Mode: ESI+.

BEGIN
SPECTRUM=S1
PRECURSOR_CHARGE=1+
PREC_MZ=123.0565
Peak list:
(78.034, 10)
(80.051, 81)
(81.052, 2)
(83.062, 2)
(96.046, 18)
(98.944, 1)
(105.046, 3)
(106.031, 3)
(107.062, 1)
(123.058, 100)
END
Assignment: C6H6N2O, seen as [M+H]+; assigned to Nicotinamide, NC(=O)c1cccnc1. Class: Pyridines and derivatives. (p = 0.90). RT 233 s.
Peak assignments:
- 123.058 precursor
- 96.046 C5H6NO+ (HCN lost)
- 80.051 C5H6N+ (HNCO lost)
- 78.034 C5H4N+ (CH3NO lost)
Possible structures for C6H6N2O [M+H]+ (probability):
- Nicotinamide, NC(=O)c1cccnc1 90%
- something else 10%

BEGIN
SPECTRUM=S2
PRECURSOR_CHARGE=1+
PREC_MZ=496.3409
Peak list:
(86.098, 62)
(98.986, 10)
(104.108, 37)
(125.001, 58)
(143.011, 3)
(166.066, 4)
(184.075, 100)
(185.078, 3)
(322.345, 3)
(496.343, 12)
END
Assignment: [M+H]+ of LPC 16:0, C24H50NO7P (rule-based lipid annotation). Branching and the place of the chain on the backbone are not determined. RT 235 s.
Peak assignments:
- 496.343 precursor
- 184.075 C5H15NO4P+
- 125.001 C2H6O4P+
- 104.108 C5H14NO+
- 98.986 H4O4P+
- 86.098 C5H12N+

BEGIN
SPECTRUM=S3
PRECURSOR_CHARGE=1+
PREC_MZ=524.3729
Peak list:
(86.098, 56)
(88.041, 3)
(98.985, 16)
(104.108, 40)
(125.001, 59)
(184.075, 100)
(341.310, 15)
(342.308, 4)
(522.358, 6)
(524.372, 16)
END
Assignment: LPC 18:0, C26H54NO7P, [M+H]+; lysophosphatidylcholine by its class-specific fragments. Branching and the place of the chain on the backbone are not determined. RT 235 s.
Peak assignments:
- 524.372 precursor
- 341.310 C21H41O3+
- 184.075 C5H15NO4P+
- 125.001 C2H6O4P+
- 104.108 C5H14NO+
- 98.985 H4O4P+
- 86.098 C5H12N+

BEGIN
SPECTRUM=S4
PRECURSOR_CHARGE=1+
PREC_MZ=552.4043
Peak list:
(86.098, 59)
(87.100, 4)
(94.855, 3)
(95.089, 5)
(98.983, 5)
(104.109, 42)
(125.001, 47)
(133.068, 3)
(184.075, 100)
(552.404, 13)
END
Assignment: lysophosphatidylcholine; LPC 20:0; C28H58NO7P; [M+H]+. RT 236 s.
Peak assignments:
- 552.404 precursor
- 125.001 C2H6O4P+
- 104.109 C5H14NO+
- 86.098 C5H12N+

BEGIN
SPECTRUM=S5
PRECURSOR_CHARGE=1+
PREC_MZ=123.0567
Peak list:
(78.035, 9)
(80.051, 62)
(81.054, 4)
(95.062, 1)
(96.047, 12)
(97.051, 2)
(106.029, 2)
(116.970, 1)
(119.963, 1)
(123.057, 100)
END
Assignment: C6H6N2O, seen as [M+H]+; assigned to Nicotinamide, NC(=O)c1cccnc1. (p = 0.90). RT 238 s.
Peak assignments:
- 123.057 precursor
- 96.047 C5H6NO+ (HCN lost)
- 80.051 C5H6N+ (HNCO lost)
- 78.035 C5H4N+ (CH3NO lost)
Possible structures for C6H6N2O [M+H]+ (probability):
- Nicotinamide, NC(=O)c1cccnc1 90%
- something else 10%

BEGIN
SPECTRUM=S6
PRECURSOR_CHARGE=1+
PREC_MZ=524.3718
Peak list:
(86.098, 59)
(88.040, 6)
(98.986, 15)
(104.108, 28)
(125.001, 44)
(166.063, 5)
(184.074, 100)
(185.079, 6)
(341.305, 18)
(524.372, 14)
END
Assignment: Lipid: LPC 18:0 (C26H54NO7P, [M+H]+). RT 239 s.
Peak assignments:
- 524.372 precursor
- 341.305 C21H41O3+
- 184.074 C5H15NO4P+
- 166.063 C5H13NO3P+
- 125.001 C2H6O4P+
- 104.108 C5H14NO+
- 98.986 H4O4P+
- 88.040 C3H6NO2+
- 86.098 C5H12N+

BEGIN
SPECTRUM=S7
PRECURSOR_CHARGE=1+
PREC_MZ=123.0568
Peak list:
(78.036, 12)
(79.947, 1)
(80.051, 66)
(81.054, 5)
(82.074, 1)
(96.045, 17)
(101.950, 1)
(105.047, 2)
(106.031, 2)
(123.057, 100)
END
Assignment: C6H6N2O, seen as [M+H]+; assigned to Nicotinamide, NC(=O)c1cccnc1. (p = 0.90). RT 239 s.
Peak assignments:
- 123.057 precursor
- 96.045 C5H6NO+ (HCN lost)
- 80.051 C5H6N+ (HNCO lost)
- 78.036 C5H4N+ (CH3NO lost)
Possible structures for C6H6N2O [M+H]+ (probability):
- Nicotinamide, NC(=O)c1cccnc1 90%
- something else 10%

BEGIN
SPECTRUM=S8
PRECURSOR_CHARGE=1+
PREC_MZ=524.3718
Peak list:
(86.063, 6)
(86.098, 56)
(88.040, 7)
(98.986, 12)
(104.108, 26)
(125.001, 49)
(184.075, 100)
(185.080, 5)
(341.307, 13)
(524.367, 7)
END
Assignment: lysophosphatidylcholine; LPC 18:0; C26H54NO7P; [M+H]+. RT 240 s.
Peak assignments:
- 341.307 C21H41O3+
- 184.075 C5H15NO4P+
- 125.001 C2H6O4P+
- 104.108 C5H14NO+
- 98.986 H4O4P+
- 88.040 C3H6NO2+
- 86.098 C5H12N+

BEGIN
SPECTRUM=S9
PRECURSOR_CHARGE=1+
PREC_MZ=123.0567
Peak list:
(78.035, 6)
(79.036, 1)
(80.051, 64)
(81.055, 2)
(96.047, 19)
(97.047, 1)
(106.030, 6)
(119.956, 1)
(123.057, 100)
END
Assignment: C6H6N2O, seen as [M+H]+; assigned to Nicotinamide, NC(=O)c1cccnc1. (p = 0.91). RT 242 s.
Peak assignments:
- 123.057 precursor
- 106.030 C6H4NO+ (NH3 lost)
- 96.047 C5H6NO+ (HCN lost)
- 80.051 C5H6N+ (HNCO lost)
- 78.035 C5H4N+ (CH3NO lost)
Possible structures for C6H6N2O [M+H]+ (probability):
- Nicotinamide, NC(=O)c1cccnc1 91%
- something else 9%

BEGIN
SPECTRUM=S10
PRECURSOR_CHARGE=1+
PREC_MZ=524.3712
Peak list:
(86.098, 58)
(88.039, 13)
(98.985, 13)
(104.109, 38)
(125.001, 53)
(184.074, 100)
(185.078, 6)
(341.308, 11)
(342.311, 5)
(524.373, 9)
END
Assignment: Fragments are those of a lysophosphatidylcholine. Mass fits LPC 18:0, C26H54NO7P, as [M+H]+. The spectrum gives chain length, not branching or attachment site. RT 245 s.
Peak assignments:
- 524.373 precursor
- 341.308 C21H41O3+
- 184.074 C5H15NO4P+
- 125.001 C2H6O4P+
- 104.109 C5H14NO+
- 98.985 H4O4P+
- 88.039 C3H6NO2+
- 86.098 C5H12N+

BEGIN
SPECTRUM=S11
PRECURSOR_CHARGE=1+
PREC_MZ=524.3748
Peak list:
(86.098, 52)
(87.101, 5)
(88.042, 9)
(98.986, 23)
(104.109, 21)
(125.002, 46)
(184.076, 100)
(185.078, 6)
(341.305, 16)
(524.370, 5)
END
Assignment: Lipid: LPC 18:0 (C26H54NO7P, [M+H]+). RT 248 s.
Peak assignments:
- 524.370 precursor
- 341.305 C21H41O3+
- 125.002 C2H6O4P+
- 104.109 C5H14NO+
- 98.986 H4O4P+
- 88.042 C3H6NO2+
- 86.098 C5H12N+

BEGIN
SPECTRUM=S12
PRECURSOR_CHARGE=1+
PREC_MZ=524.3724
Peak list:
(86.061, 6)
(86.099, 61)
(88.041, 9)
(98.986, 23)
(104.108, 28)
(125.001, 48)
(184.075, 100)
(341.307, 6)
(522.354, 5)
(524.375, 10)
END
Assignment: lysophosphatidylcholine; LPC 18:0; C26H54NO7P; [M+H]+. RT 249 s.
Peak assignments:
- 524.375 precursor
- 341.307 C21H41O3+
- 184.075 C5H15NO4P+
- 125.001 C2H6O4P+
- 104.108 C5H14NO+
- 98.986 H4O4P+
- 88.041 C3H6NO2+
- 86.099 C5H12N+
- 86.061 C4H8NO+

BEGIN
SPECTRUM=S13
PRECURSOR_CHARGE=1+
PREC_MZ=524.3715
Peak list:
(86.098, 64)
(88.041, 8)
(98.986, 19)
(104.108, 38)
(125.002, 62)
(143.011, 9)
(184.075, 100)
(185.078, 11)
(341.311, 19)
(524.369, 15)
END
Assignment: Fragments are those of a lysophosphatidylcholine. Mass fits LPC 18:0, C26H54NO7P, as [M+H]+. RT 251 s.
Peak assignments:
- 184.075 C5H15NO4P+
- 143.011 C2H8O5P+
- 125.002 C2H6O4P+
- 104.108 C5H14NO+
- 98.986 H4O4P+
- 88.041 C3H6NO2+
- 86.098 C5H12N+

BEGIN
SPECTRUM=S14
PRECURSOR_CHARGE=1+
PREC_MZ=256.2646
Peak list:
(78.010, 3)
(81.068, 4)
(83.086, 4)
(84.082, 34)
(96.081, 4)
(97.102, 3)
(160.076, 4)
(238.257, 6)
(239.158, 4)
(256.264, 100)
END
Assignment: Ion C16H34NO+, likely [M+H]+ of C16H33NO; structure open. (p = 0.77). RT 259 s.
Peak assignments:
- 256.264 precursor
- 238.257 C16H32N+ (H2O lost)
- 97.102 C7H13+
- 96.081 C6H10N+
- 84.082 C5H10N+
- 83.086 C6H11+

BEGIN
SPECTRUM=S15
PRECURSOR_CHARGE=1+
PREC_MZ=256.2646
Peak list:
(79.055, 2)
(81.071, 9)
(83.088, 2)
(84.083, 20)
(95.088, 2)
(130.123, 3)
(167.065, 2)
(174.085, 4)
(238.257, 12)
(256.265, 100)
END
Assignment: Ion formula probably C16H34NO+. (p = 0.71). RT 260 s.
Peak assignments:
- 256.265 precursor
- 238.257 C16H32N+ (H2O lost)
- 130.123 C7H16NO+
- 95.088 C7H11+
- 84.083 C5H10N+
- 83.088 C6H11+
- 81.071 C6H9+
- 79.055 C6H7+

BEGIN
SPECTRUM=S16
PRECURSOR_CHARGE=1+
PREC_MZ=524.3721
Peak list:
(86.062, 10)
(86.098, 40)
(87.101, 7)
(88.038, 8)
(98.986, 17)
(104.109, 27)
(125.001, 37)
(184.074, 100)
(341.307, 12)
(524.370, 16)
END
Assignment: lysophosphatidylcholine; LPC 18:0; C26H54NO7P; [M+H]+. RT 264 s.
Peak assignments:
- 341.307 C21H41O3+
- 184.074 C5H15NO4P+
- 125.001 C2H6O4P+
- 104.109 C5H14NO+
- 98.986 H4O4P+
- 86.098 C5H12N+
- 86.062 C4H8NO+

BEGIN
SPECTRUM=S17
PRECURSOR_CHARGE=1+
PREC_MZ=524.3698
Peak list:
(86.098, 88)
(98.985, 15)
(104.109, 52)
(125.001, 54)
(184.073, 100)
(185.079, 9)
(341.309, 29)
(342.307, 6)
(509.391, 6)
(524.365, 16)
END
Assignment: [M+H]+ of LPC 18:0, C26H54NO7P (rule-based lipid annotation). The spectrum gives chain length, not branching or attachment site. RT 265 s.
Peak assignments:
- 341.309 C21H41O3+
- 184.073 C5H15NO4P+
- 125.001 C2H6O4P+
- 104.109 C5H14NO+
- 98.985 H4O4P+
- 86.098 C5H12N+

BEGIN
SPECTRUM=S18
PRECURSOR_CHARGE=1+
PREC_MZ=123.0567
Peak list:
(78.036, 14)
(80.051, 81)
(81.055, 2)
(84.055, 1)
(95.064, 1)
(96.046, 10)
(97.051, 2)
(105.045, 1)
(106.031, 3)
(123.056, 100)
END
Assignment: C6H6N2O, seen as [M+H]+; assigned to Nicotinamide, NC(=O)c1cccnc1. (p = 0.90). RT 273 s.
Peak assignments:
- 123.056 precursor
- 96.046 C5H6NO+ (HCN lost)
- 80.051 C5H6N+ (HNCO lost)
- 78.036 C5H4N+ (CH3NO lost)
Possible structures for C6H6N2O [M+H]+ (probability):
- Nicotinamide, NC(=O)c1cccnc1 90%
- something else 10%

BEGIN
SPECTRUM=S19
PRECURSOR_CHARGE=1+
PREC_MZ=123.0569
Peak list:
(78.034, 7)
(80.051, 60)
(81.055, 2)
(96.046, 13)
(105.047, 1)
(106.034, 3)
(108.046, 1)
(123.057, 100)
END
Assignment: C6H6N2O, seen as [M+H]+; assigned to Nicotinamide, NC(=O)c1cccnc1. (p = 0.91). RT 274 s.
Peak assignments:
- 123.057 precursor
- 96.046 C5H6NO+ (HCN lost)
- 80.051 C5H6N+ (HNCO lost)
- 78.034 C5H4N+ (CH3NO lost)
Possible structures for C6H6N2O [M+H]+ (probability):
- Nicotinamide, NC(=O)c1cccnc1 91%
- something else 9%

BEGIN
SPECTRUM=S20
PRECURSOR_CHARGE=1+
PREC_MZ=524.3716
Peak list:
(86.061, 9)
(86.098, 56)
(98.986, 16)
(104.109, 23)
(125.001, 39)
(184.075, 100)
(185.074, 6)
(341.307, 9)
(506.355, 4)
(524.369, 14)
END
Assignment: Fragments are those of a lysophosphatidylcholine. Mass fits LPC 18:0, C26H54NO7P, as [M+H]+. RT 275 s.
Peak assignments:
- 341.307 C21H41O3+
- 184.075 C5H15NO4P+
- 125.001 C2H6O4P+
- 104.109 C5H14NO+
- 98.986 H4O4P+
- 86.098 C5H12N+
- 86.061 C4H8NO+

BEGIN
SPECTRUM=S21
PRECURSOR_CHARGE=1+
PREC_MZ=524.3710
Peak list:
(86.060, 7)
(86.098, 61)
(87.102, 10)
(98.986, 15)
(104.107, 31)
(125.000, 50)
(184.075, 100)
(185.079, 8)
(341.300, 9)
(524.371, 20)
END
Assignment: LPC 18:0, C26H54NO7P, [M+H]+; lysophosphatidylcholine by its class-specific fragments. RT 278 s.
Peak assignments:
- 524.371 precursor
- 184.075 C5H15NO4P+
- 125.000 C2H6O4P+
- 104.107 C5H14NO+
- 98.986 H4O4P+
- 86.098 C5H12N+
- 86.060 C4H8NO+

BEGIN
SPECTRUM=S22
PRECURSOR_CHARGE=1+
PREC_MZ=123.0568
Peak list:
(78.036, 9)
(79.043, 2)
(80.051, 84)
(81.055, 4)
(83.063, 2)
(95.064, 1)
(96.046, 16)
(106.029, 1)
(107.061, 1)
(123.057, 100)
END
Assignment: C6H6N2O, seen as [M+H]+; assigned to Nicotinamide, NC(=O)c1cccnc1. (p = 0.90). RT 306 s.
Peak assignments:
- 123.057 precursor
- 96.046 C5H6NO+ (HCN lost)
- 80.051 C5H6N+ (HNCO lost)
- 78.036 C5H4N+ (CH3NO lost)
Possible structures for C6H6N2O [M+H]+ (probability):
- Nicotinamide, NC(=O)c1cccnc1 90%
- something else 10%

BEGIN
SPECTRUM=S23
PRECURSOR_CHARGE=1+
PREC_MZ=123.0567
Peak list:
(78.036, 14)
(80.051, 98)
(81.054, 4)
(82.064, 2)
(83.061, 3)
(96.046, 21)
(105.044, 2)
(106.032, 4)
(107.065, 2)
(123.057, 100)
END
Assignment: C6H6N2O, seen as [M+H]+; assigned to Nicotinamide, NC(=O)c1cccnc1. (p = 0.90). RT 341 s.
Peak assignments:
- 123.057 precursor
- 96.046 C5H6NO+ (HCN lost)
- 80.051 C5H6N+ (HNCO lost)
- 78.036 C5H4N+ (CH3NO lost)
Possible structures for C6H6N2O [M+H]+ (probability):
- Nicotinamide, NC(=O)c1cccnc1 90%
- something else 10%

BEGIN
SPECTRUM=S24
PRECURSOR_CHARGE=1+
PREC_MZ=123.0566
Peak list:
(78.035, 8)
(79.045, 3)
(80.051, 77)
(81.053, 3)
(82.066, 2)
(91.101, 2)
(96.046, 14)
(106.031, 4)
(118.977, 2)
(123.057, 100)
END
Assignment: C6H6N2O, seen as [M+H]+; assigned to Nicotinamide, NC(=O)c1cccnc1. (p = 0.90). RT 380 s.
Peak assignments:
- 123.057 precursor
- 106.031 C6H4NO+ (NH3 lost)
- 96.046 C5H6NO+ (HCN lost)
- 80.051 C5H6N+ (HNCO lost)
- 78.035 C5H4N+ (CH3NO lost)
Possible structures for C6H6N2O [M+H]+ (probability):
- Nicotinamide, NC(=O)c1cccnc1 90%
- something else 10%

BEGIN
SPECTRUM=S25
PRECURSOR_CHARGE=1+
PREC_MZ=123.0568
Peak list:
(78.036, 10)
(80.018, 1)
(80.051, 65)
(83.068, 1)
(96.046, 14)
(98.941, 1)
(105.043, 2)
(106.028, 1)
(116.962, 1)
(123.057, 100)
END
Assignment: C6H6N2O, seen as [M+H]+; assigned to Nicotinamide, NC(=O)c1cccnc1. Class: Pyridines and derivatives. (p = 0.90). RT 386 s.
Peak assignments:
- 123.057 precursor
- 96.046 C5H6NO+ (HCN lost)
- 80.051 C5H6N+ (HNCO lost)
- 78.036 C5H4N+ (CH3NO lost)
Possible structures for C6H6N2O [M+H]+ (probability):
- Nicotinamide, NC(=O)c1cccnc1 90%
- something else 10%

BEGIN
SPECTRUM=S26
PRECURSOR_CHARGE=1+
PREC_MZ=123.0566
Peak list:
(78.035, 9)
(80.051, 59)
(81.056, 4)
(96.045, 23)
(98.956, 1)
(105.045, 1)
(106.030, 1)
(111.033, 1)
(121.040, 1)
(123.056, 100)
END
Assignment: C6H6N2O, seen as [M+H]+; assigned to Nicotinamide, NC(=O)c1cccnc1. Class: Pyridines and derivatives. (p = 0.91). RT 390 s.
Peak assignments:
- 123.056 precursor
- 96.045 C5H6NO+ (HCN lost)
- 80.051 C5H6N+ (HNCO lost)
- 78.035 C5H4N+ (CH3NO lost)
Possible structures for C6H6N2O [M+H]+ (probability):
- Nicotinamide, NC(=O)c1cccnc1 91%
- something else 9%

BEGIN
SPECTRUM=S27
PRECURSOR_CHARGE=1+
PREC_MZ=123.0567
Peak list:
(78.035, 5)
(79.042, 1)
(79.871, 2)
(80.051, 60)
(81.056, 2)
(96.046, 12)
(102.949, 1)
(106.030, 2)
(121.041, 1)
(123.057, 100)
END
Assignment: C6H6N2O, seen as [M+H]+; assigned to Nicotinamide, NC(=O)c1cccnc1. Class: Pyridines and derivatives. (p = 0.90). RT 391 s.
Peak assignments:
- 123.057 precursor
- 96.046 C5H6NO+ (HCN lost)
- 80.051 C5H6N+ (HNCO lost)
- 78.035 C5H4N+ (CH3NO lost)
Possible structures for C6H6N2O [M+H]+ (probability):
- Nicotinamide, NC(=O)c1cccnc1 90%
- something else 10%

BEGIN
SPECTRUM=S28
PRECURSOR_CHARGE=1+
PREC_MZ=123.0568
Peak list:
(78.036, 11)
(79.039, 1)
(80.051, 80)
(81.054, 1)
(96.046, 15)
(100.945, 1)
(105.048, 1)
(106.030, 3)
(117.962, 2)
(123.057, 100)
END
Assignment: C6H6N2O, seen as [M+H]+; assigned to Nicotinamide, NC(=O)c1cccnc1. Class: Pyridines and derivatives. (p = 0.91). RT 402 s.
Peak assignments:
- 123.057 precursor
- 96.046 C5H6NO+ (HCN lost)
- 80.051 C5H6N+ (HNCO lost)
- 78.036 C5H4N+ (CH3NO lost)
Possible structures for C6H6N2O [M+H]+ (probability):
- Nicotinamide, NC(=O)c1cccnc1 91%
- something else 9%

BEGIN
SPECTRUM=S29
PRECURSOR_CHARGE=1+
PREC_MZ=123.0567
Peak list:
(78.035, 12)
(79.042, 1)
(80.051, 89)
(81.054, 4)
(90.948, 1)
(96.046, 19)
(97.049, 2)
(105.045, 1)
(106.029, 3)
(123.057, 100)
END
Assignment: C6H6N2O, seen as [M+H]+; assigned to Nicotinamide, NC(=O)c1cccnc1. (p = 0.91). RT 403 s.
Peak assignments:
- 123.057 precursor
- 96.046 C5H6NO+ (HCN lost)
- 80.051 C5H6N+ (HNCO lost)
- 78.035 C5H4N+ (CH3NO lost)
Possible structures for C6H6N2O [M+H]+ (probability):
- Nicotinamide, NC(=O)c1cccnc1 91%
- something else 9%

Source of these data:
Organism: Mus musculus
Mass spectrometer: maXis
Study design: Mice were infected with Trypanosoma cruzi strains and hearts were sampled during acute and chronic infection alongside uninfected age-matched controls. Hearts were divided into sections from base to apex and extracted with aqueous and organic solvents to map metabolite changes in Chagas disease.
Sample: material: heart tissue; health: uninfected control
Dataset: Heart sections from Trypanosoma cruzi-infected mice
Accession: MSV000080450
